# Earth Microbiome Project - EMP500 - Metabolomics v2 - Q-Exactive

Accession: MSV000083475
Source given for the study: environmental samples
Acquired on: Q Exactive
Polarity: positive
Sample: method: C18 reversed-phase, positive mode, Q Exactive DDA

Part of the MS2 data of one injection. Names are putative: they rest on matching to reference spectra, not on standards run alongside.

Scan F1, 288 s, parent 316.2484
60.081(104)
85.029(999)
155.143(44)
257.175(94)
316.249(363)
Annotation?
Peaks explained: 257.175 C14H25O4+, 155.143 C10H19O+, 85.029 C4H5O2+, 60.081 C3H10N+. CAR 10:0, C17H33NO4, [M+H]+ (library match). Class: acylcarnitine.

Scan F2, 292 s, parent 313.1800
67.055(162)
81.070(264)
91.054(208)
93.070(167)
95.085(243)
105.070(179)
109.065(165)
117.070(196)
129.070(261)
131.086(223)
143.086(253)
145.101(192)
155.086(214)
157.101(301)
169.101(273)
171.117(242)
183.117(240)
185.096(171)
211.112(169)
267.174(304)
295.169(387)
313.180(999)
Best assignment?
Main product ions: 295.169 C20H23O2+, 267.174 C19H23O+. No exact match. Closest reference: Aldosterone, CC12CCC(=O)C=C1CCC1C2C(O)CC2(C=O)C(C(=O)CO)CCC12 ([M+H-H2O]+ 343.1904), shifted by -30.0106 (-CH2O). That gives C20H25O3+. The scaffold is a hypothesis.

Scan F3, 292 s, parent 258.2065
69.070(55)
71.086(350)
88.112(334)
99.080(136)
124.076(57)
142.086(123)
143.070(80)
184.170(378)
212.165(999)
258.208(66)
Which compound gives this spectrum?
Main product ions: 212.165 C12H22NO2+, 184.170 C11H22NO+, 88.112 C5H14N+, 71.086 C5H11+. C14H28NO3+; most likely C14H27NO3 as [M+H]+. No structure assigned. Likely class: Fatty Acyls. Confidence 0.99.
Chance of each structure for C14H27NO3 [M+H]+: 0.08 9-oxo-9-(pentylamino)nonanoic acid, CCCCCNC(=O)CCCCCCCC(=O)O; 0.07 CCCCCNC(=O)CCCCCC(=O)OCC (in silico); 0.03 7-(heptylamino)-7-oxoheptanoic acid, CCCCCCCNC(=O)CCCCCC(=O)O; 0.82 other

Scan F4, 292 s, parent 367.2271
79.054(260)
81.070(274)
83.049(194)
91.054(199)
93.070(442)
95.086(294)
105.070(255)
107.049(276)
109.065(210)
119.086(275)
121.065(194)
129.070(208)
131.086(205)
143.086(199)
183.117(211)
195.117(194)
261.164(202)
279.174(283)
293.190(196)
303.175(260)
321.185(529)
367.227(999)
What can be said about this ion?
Fragment formulas: 321.185 C22H25O2+, 93.070 C7H9+. The ion is C24H31O3+. Confidence 0.99.

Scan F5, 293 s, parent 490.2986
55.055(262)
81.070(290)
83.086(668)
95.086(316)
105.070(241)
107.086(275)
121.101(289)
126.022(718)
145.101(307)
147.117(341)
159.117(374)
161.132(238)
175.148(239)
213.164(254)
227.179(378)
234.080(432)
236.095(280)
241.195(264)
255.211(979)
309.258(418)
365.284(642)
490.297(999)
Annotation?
Peaks explained: 365.284 C26H37O+, 255.211 C19H27+, 234.080 C9H16NO4S+, 227.179 C17H23+, 126.022 C2H8NO3S+, 83.086 C6H11+. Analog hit: (((7a,12b)-7,12-dihydroxy-24-oxocholan-24-yl)amino)ethanesulfonic acid | CC(CCC(=O)NCCS(=O)(=O)O)C1CCC2C3C(O)CC4CCCCC4(C)C3CC(O)C12C | [M+H-2H2O]+ | delta +26.0157 | +C2H2. Ion formula C28H44NO4S+. The formula is firmer than the structure.

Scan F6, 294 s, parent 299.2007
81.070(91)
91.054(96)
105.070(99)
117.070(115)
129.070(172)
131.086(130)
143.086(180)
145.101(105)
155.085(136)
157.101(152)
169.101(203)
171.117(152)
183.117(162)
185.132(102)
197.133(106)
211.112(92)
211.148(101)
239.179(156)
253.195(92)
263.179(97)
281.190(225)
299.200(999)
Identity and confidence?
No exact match. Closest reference: FA 20:5;O ([M+H-H2O]+ 301.2162), shifted by -2.0157 (-H2). That gives C20H27O2+. Treat the relationship as a lead only.

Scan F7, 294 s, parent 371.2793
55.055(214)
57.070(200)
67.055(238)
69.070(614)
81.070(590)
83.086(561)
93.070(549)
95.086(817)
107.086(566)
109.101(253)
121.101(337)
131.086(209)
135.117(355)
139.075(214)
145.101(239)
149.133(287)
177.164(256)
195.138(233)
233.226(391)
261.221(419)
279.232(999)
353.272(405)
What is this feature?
Main product ions: 279.232 C18H31O2+, 107.086 C8H11+, 95.086 C7H11+, 83.086 C6H11+, 81.070 C6H9+, 69.070 C5H9+. The ion is C21H39O5+. Likely class: Glycerolipids. Confidence 1.00.

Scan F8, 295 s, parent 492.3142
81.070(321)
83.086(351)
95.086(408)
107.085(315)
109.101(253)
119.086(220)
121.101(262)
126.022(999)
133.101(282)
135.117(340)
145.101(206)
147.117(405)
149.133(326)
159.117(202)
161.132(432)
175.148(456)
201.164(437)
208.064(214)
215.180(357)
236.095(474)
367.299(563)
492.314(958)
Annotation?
Peaks explained: 367.299 C26H39O+, 236.095 C9H18NO4S+, 126.022 C2H8NO3S+. Level 4: C28H46NO4S+.

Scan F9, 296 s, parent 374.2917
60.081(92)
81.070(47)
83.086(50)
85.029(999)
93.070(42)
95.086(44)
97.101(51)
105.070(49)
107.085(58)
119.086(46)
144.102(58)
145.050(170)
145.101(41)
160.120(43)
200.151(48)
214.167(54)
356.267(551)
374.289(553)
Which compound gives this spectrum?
Peaks explained: 145.050 C6H9O4+, 144.102 C7H14NO2+, 107.085 C8H11+, 97.101 C7H13+, 85.029 C4H5O2+, 60.081 C3H10N+. Lipid: CAR 13:0;O (C20H39NO5, [M+H]+).

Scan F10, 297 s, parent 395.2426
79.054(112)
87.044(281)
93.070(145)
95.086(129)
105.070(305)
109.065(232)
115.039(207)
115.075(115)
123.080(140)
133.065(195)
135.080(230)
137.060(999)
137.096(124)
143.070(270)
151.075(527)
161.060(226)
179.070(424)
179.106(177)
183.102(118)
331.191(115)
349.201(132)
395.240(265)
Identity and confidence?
Assigned ions: 179.070 C10H11O3+, 151.075 C9H11O2+, 143.070 C7H11O3+, 137.060 C8H9O2+, 105.070 C8H9+, 87.044 C4H7O2+. Ion formula probably C22H35O6+. Confidence 0.86.

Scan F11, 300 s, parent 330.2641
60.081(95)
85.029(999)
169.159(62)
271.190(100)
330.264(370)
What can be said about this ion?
Peaks explained: 271.190 C15H27O4+, 169.159 C11H21O+, 85.029 C4H5O2+, 60.081 C3H10N+. Lipid: CAR 11:0 (C18H35NO4, [M+H]+).

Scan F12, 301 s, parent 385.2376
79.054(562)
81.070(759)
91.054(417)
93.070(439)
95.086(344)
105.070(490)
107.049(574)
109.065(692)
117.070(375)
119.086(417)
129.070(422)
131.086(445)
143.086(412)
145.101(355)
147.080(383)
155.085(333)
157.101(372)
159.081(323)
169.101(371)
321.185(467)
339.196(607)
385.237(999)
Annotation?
Peaks explained: 109.065 C7H9O+, 81.070 C6H9+. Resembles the [M+H]+ spectrum of Canrenoic acid (CC12CCC(=O)C=C1C=CC1C2CCC2(C)C1CCC2(O)CCC(=O)O, m/z 359.2217); the precursor differs by +C2H2. Formula C24H32O4, [M+H]+. The scaffold is a hypothesis.

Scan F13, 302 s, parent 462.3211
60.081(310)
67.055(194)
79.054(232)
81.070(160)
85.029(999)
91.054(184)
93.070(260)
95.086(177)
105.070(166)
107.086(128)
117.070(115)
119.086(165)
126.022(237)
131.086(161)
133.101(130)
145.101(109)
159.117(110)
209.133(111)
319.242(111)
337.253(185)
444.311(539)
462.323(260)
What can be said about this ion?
Assigned ions: 444.311 C27H42NO4+, 93.070 C7H9+, 85.029 C4H5O2+, 79.054 C6H7+, 67.055 C5H7+, 60.081 C3H10N+. The ion is C27H44NO5+. Confidence 1.00.

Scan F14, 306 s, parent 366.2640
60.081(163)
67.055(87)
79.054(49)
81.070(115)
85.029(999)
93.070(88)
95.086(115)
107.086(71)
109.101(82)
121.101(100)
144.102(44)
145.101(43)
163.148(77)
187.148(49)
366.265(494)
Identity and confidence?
Fragment formulas: 85.029 C4H5O2+, 60.081 C3H10N+. [M+H]+ of CAR 14:3, C21H35NO4 (rule-based lipid annotation).

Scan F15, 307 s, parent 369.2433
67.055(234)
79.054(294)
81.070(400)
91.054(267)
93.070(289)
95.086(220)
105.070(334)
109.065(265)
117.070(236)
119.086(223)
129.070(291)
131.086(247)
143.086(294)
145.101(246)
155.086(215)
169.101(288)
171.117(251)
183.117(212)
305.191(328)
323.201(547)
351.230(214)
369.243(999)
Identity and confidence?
Fragments: 323.201 C22H27O2+, 305.191 C22H25O+, 105.070 C8H9+, 81.070 C6H9+. The ion is C24H33O3+. Likely class: Fatty Acyls. Confidence 1.00.

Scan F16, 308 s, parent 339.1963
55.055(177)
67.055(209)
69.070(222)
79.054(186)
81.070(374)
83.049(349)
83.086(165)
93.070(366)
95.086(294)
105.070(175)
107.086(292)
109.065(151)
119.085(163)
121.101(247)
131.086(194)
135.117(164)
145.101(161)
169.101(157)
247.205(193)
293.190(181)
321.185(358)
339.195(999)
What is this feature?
Main product ions: 321.185 C22H25O2+, 93.070 C7H9+, 81.070 C6H9+. Ion formula probably C22H27O3+. Confidence 0.76.

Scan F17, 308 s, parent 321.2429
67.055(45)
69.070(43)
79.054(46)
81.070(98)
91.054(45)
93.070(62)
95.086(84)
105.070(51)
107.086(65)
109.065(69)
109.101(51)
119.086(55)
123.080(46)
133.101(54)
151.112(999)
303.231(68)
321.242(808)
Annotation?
Peaks explained: 151.112 C10H15O+, 81.070 C6H9+. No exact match. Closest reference: FA 18:3;O ([M+H]+ 295.2268), shifted by +26.0157 (+C2H2). Formula C20H32O3, [M+H]+. The scaffold is a hypothesis.

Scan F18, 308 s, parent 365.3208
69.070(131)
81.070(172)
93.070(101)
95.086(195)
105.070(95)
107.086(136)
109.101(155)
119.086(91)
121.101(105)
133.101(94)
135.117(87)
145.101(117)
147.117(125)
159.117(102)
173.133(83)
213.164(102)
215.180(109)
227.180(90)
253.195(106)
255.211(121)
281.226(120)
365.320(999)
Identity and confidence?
Peaks explained: 147.117 C11H15+, 109.101 C8H13+, 107.086 C8H11+, 95.086 C7H11+, 81.070 C6H9+, 69.070 C5H9+. The ion is C27H41+. Likely class: Steroids and steroid derivatives. Confidence 0.99.

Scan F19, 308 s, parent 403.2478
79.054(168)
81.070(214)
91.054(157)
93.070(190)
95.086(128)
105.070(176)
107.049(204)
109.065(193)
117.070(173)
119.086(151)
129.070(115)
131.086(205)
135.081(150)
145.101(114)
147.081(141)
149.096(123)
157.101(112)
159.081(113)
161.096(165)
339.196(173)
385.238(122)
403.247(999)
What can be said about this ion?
Main product ions: 109.065 C7H9O+, 107.049 C7H7O+, 81.070 C6H9+. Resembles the [M+H]+ spectrum of Canrenoic acid (CC12CCC(=O)C=C1C=CC1C2CCC2(C)C1CCC2(O)CCC(=O)O, m/z 359.2217); the precursor differs by +C2H4O. Likely C24H34O5, observed as [M+H]+. The scaffold is a hypothesis.

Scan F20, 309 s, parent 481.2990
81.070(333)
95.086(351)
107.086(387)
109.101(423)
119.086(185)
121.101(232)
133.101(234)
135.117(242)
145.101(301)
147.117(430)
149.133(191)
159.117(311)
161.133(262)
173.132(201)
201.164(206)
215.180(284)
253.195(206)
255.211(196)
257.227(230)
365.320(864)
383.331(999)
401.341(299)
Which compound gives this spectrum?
Assigned ions: 383.331 C27H43O+, 147.117 C11H15+, 109.101 C8H13+, 107.086 C8H11+, 95.086 C7H11+, 81.070 C6H9+. C27H45O5S+; most likely C27H48O7S as [M+H-2H2O]+. No structure assigned. Likely class: Steroids and steroid derivatives. Confidence 0.92.
Chance of each structure for C27H48O7S [M+H-2H2O]+: 0.10 CC(CCCC(C)C1CCC2C3C(O)CC4CC(O)CCC4(C)C3CC(O)C12C)COS(=O)(=O)O (in silico); 0.90 other

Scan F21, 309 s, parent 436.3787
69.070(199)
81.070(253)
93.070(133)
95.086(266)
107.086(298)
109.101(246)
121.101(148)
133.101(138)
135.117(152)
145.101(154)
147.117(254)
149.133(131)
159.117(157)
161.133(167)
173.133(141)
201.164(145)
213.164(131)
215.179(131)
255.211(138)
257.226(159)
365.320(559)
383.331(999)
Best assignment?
Fragments: 383.331 C27H43O+, 365.320 C27H41+. Level 3: related to the [M+NH4]+ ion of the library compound, CCC1C(O)C2C(CC(O)C3(C)C(C(C)CC(C)C(=O)O)CCC23)C2(C)CCC(O)CC12, with -O2 (-31.9898 Da). So [M+NH4]+ of C27H46O3. Reads as two oxygens fewer. The link is tentative.

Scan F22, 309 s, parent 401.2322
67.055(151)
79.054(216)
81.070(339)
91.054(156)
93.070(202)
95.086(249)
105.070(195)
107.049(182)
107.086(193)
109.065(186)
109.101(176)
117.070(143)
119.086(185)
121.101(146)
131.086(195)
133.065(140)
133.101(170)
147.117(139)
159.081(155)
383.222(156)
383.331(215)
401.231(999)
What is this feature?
Fragments: 95.086 C7H11+, 81.070 C6H9+. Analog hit: Bufarenogin | CC12CCC(O)CC1CCC1C2C(=O)C(O)C2(C)C(c3ccc(=O)oc3)CCC12O | [M+H]+ | delta -15.9949 | -O. Ion C24H33O5+, neutral C24H32O5. Probably one oxygen fewer (a deoxy form); the site is not known. The scaffold is a hypothesis.

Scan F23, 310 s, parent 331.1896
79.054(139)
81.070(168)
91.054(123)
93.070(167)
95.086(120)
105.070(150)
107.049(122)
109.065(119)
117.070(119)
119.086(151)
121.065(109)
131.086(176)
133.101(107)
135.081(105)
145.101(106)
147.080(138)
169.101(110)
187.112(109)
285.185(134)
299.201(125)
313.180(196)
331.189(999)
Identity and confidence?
Assigned ions: 93.070 C7H9+, 81.070 C6H9+. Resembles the [M+H]+ spectrum of 7-hydroxy-1,4a-dimethyl-9-oxo-7-propan-2-yl-2,3,4,4b,5,6,10,10a-octahydrophenanthrene-1-carboxylic acid (CC(C)C1(O)C=C2C(=O)CC3C(C)(C(=O)O)CCCC3(C)C2CC1, m/z 335.2217); the precursor differs by -H4. Ion C20H27O4+, neutral C20H26O4. The formula is firmer than the structure.

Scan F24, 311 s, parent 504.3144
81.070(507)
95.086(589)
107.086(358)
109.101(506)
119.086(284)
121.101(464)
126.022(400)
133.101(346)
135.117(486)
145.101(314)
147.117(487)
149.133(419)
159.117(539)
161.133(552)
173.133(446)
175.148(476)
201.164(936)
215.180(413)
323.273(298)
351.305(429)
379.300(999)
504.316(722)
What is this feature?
Fragment formulas: 379.300 C27H39O+, 201.164 C15H21+, 161.133 C12H17+, 95.086 C7H11+. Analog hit: Tauro-Obeticholic acid | CCC1C(O)C2C3CCC(C(C)CCC(=O)NCCS(=O)(=O)O)C3(C)CCC2C2(C)CCC(O)CC12 | [M+H-2H2O]+ | delta +12.0000 | +C. Ion formula C29H46NO4S+. The formula is firmer than the structure.

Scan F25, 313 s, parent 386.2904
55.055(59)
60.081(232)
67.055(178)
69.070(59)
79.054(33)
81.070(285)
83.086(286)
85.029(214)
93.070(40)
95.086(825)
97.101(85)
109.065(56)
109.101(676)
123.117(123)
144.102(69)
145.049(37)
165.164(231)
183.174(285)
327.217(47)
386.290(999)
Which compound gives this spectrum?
Fragments: 109.101 C8H13+, 95.086 C7H11+, 83.086 C6H11+, 81.070 C6H9+. The ion is C21H40NO5+. Confidence 1.00.
